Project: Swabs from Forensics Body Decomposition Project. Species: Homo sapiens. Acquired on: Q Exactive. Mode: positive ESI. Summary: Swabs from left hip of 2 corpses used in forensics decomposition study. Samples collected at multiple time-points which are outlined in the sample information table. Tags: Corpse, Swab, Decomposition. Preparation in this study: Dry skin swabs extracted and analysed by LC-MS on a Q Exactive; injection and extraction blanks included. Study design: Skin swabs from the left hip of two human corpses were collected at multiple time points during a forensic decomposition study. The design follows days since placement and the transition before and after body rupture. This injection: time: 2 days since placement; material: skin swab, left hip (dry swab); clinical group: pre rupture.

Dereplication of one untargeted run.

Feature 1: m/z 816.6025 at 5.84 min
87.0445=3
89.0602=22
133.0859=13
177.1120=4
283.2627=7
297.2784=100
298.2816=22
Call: C41H86NO14+; most likely C41H82O14 as [M+NH4]+. No structure assigned.
Possible structures for C41H82O14 [M+NH4]+ (probability): 19% CCCCCCCCCCCCCCCCC(=O)OCCOCCOCCOCCOCCOCCOCCOCCOCCOCCOCCOCCO (in silico); 81% none of these
Peak assignments: 297.2784 C19H37O2+; 283.2627 C18H35O2+; 89.0602 C4H9O2+

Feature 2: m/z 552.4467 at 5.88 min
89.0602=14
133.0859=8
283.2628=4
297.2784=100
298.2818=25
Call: C29H62NO8+; most likely C29H58O8 as [M+NH4]+. No structure assigned.
Possible structures for C29H58O8 [M+NH4]+ (probability): 12% CCCCCCCCCCCCCCCCC(=O)OCCOCCOCCOCCOCCOCCO (in silico); 88% none of these
Peak assignments: 297.2784 C19H37O2+; 283.2628 C18H35O2+

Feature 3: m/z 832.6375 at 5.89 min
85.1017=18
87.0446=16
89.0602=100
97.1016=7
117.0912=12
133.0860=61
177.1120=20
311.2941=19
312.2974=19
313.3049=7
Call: C42H90NO14+; most likely C42H86O14 as [M+NH4]+. No structure assigned. Likely class: Organooxygen compounds.
Possible structures for C42H86O14 [M+NH4]+ (probability): 30% CCCCCCCCCCCCCCCCOCCOCCOCCOCCOCCOCCOCCOCCOCCOCCOCCOCCOCCO; 70% none of these
Peak assignments: 311.2941 C20H39O2+; 117.0912 C6H13O2+; 97.1016 C7H13+; 89.0602 C4H9O2+; 87.0446 C4H7O2+; 85.1017 C6H13+

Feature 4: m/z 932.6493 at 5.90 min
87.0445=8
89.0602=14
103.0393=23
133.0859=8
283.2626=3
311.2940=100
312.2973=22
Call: C46H94NO17+; most likely C46H90O17 as [M+NH4]+. No structure assigned. Likely class: Carboxylic acids and derivatives.
Possible structures for C46H90O17 [M+NH4]+ (probability): 19% CCCCCCCCCCCCCCCCCC(=O)OCCOCCOCCOCCOCCOCCOCCOCCOCCOCCOCCOCCOCCOCC(=O)O (in silico); 81% none of these
Peak assignments: 311.2940 C20H39O2+; 103.0393 C4H7O3+; 89.0602 C4H9O2+; 87.0445 C4H7O2+

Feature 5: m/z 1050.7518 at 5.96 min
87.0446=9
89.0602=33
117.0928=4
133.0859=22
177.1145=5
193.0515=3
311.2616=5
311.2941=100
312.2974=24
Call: C52H108NO19+; most likely C52H104O19 as [M+NH4]+. No structure assigned.
Possible structures for C52H104O19 [M+NH4]+ (probability): 19% CCCCCCCCCCCCCCCCCC(=O)OCCOCCOCCOCCOCCOCCOCCOCCOCCOCCOCCOCCOCCOCCOCCOCCOCCO (in silico); 81% none of these
Peak assignments: 311.2941 C20H39O2+; 89.0602 C4H9O2+; 87.0446 C4H7O2+

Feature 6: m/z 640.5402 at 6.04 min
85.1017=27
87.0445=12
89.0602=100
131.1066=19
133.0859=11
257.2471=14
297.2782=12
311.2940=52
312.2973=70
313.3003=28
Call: C34H74NO9+; most likely C34H70O9 as [M+NH4]+. No structure assigned. Likely class: Organooxygen compounds.
Possible structures for C34H70O9 [M+NH4]+ (probability): 53% CCCCCCCCCCCCCCCCCCOCCOCCOCCOCCOCCOCCOCCOCCO; 47% none of these
Peak assignments: 311.2940 C20H39O2+; 297.2782 C19H37O2+; 257.2471 C16H33O2+; 131.1066 C7H15O2+; 87.0445 C4H7O2+; 85.1017 C6H13+

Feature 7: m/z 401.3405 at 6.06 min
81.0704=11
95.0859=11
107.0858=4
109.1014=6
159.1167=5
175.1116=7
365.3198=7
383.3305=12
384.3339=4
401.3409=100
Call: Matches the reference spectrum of 7-Oxocholesterol. Formula C27H44O2, ion [M+H]+, structure CC(C)CCCC(C)C1CCC2C3C(=O)C=C4CC(O)CCC4(C)C3CCC12C. Could also be Calcidiol (C=C1CCC(O)CC1=CC=C1CCCC2(C)C1CCC2C(C)CCCC(C)(C)O). Belongs to Steroids and steroid derivatives.
Peak assignments: 401.3409 C27H45O2+ (precursor); 383.3305 C27H43O+ loss of H2O; 365.3198 C27H41+ loss of 2 H2O; 175.1116 C12H15O+; 159.1167 C12H15+; 109.1014 C8H13+; 107.0858 C8H11+; 95.0859 C7H11+; 81.0704 C6H9+

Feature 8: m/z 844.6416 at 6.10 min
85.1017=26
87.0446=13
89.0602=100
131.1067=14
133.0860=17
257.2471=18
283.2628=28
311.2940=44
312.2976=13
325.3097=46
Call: C43H90NO14+; most likely C43H86O14 as [M+NH4]+. No structure assigned.
Peak assignments: 325.3097 C21H41O2+; 311.2940 C20H39O2+; 283.2628 C18H35O2+; 257.2471 C16H33O2+; 131.1067 C7H15O2+; 89.0602 C4H9O2+; 87.0446 C4H7O2+; 85.1017 C6H13+

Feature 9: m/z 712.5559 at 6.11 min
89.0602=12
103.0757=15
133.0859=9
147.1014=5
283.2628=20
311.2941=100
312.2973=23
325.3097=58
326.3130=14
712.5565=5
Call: C37H78NO11+; most likely C37H74O11 as [M+NH4]+. No structure assigned.
Possible structures for C37H74O11 [M+NH4]+ (probability): 24% CCCCCCCCCCCCCCCCCC(=O)OCCOCCOCCOCCOCCOCCOCCOCCOCCOC; 5% CCCCCCCCCCCCCCCCCCC(=O)OCCOCCOCCOCCOCCOCCOCCOCCOCCO; 71% none of these
Peak assignments: 712.5565 C37H78NO11+ (precursor); 325.3097 C21H41O2+; 311.2941 C20H39O2+; 283.2628 C18H35O2+; 147.1014 C7H15O3+; 103.0757 C5H11O2+

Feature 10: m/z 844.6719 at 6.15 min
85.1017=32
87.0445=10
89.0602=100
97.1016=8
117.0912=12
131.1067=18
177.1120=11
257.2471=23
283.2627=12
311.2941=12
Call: C44H94NO13+; most likely C44H90O13 as [M+NH4]+. No structure assigned. Likely class: Organooxygen compounds.
Possible structures for C44H90O13 [M+NH4]+ (probability): 11% CCCCCCCCCCCCCCOCC(C)OCC(C)OCC(C)OCC(C)OCC(C)OCC(C)OCCOCCOCCOCCOCCOCCO; 89% none of these
Peak assignments: 311.2941 C20H39O2+; 283.2627 C18H35O2+; 257.2471 C16H33O2+; 131.1067 C7H15O2+; 117.0912 C6H13O2+; 97.1016 C7H13+; 87.0445 C4H7O2+; 85.1017 C6H13+

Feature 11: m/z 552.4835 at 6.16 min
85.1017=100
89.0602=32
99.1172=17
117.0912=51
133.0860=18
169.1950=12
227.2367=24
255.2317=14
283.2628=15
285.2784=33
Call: C30H66NO7+; most likely C30H62O7 as [M+NH4]+. No structure assigned. Likely class: Organooxygen compounds.
Possible structures for C30H62O7 [M+NH4]+ (probability): 43% CCCCCCCCCCCCOCC(C)OCC(C)OCC(C)OCC(C)OCC(C)OCC(C)O; 57% none of these
Peak assignments: 285.2784 C18H37O2+; 283.2628 C18H35O2+; 255.2317 C16H31O2+; 227.2367 C15H31O+; 169.1950 C12H25+; 117.0912 C6H13O2+; 99.1172 C7H15+; 85.1017 C6H13+

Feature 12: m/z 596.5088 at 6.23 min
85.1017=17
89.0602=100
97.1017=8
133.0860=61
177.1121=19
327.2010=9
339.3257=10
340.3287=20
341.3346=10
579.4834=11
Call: C32H70NO8+; most likely C32H66O8 as [M+NH4]+. No structure assigned. Likely class: Organooxygen compounds.
Possible structures for C32H66O8 [M+NH4]+ (probability): 51% CCCCCCCCCCCCCCCCCCOCCOCCOCCOCCOCCOCCOCCO; 49% none of these
Peak assignments: 579.4834 C32H67O8+ loss of NH3; 327.2010 C14H31O8+; 97.1017 C7H13+; 85.1017 C6H13+

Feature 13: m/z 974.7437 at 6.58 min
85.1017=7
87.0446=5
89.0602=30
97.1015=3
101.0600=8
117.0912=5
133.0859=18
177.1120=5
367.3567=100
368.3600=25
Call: Best formula C54H101O11P as [M+NH4]+; not identified further.
Peak assignments: 367.3567 C24H47O2+; 117.0912 C6H13O2+; 101.0600 C5H9O2+; 87.0446 C4H7O2+; 85.1017 C6H13+

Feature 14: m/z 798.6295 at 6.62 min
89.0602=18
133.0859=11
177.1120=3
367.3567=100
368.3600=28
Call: C42H88NO12+; most likely C42H84O12 as [M+NH4]+. No structure assigned. Likely class: Fatty Acyls.
Possible structures for C42H84O12 [M+NH4]+ (probability): 20% CCCCCCCCCCCCCCCCCCCCCC(=O)OCCOCCOCCOCCOCCOCCOCCOCCOCCOCCO (in silico); 80% none of these
Peak assignments: 367.3567 C24H47O2+

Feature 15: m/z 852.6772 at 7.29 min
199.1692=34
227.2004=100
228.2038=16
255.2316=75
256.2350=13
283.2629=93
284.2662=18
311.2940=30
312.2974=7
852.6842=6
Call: C46H94NO12+; most likely C46H90O12 as [M+NH4]+. No structure assigned. Likely class: Glycerolipids.
Possible structures for C46H90O12 [M+NH4]+ (probability): 48% CCCCCCCCCCCCCCCC(=O)OCCOCCOCCOCCOCCOCCOCCOCCOCCOC(=O)CCCCCCCCCCC; 6% CCCCCCCCCCCCCC(=O)OCCOCCOCCOCCOCCOCCOCCOCCOCCOC(=O)CCCCCCCCCCCCC (in silico); 46% none of these
Peak assignments: 852.6842 C46H94NO12+ (precursor); 311.2940 C20H39O2+; 283.2629 C18H35O2+; 255.2316 C16H31O2+; 227.2004 C14H27O2+; 199.1692 C12H23O2+

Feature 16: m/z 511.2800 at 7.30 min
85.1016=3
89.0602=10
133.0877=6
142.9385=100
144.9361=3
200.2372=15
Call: Unknown.

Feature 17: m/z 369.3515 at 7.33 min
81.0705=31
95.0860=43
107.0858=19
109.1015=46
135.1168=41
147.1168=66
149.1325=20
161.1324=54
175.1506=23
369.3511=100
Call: Composition C27H45+; not identified further. Likely class: Steroids and steroid derivatives.
Peak assignments: 369.3511 C27H45+ (precursor); 161.1324 C12H17+; 149.1325 C11H17+; 147.1168 C11H15+; 135.1168 C10H15+; 109.1015 C8H13+; 107.0858 C8H11+; 95.0860 C7H11+; 81.0705 C6H9+

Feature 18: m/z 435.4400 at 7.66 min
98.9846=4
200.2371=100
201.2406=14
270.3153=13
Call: Unknown.

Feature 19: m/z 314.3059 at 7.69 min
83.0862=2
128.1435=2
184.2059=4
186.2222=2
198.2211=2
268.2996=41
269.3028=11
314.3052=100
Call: C19H40NO2+; most likely C19H39NO2 as [M+H]+. No structure assigned. Likely class: Carboxylic acids and derivatives.
Peak assignments: 314.3052 C19H40NO2+ (precursor); 268.2996 C18H38N+ loss of CH2O2; 198.2211 C13H28N+; 184.2059 C12H26N+; 128.1435 C8H18N+; 83.0862 C6H11+

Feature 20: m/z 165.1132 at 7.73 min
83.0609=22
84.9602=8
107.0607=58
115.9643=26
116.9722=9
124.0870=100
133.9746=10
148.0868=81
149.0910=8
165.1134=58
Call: Composition C8H13N4+; not identified further.
Peak assignments: 165.1134 C8H13N4+ (precursor); 148.0868 C8H10N3+ loss of NH3; 124.0870 C6H10N3+ loss of C2H3N; 107.0607 C6H7N2+ loss of C2H6N2; 83.0609 C4H7N2+ loss of C4H6N2
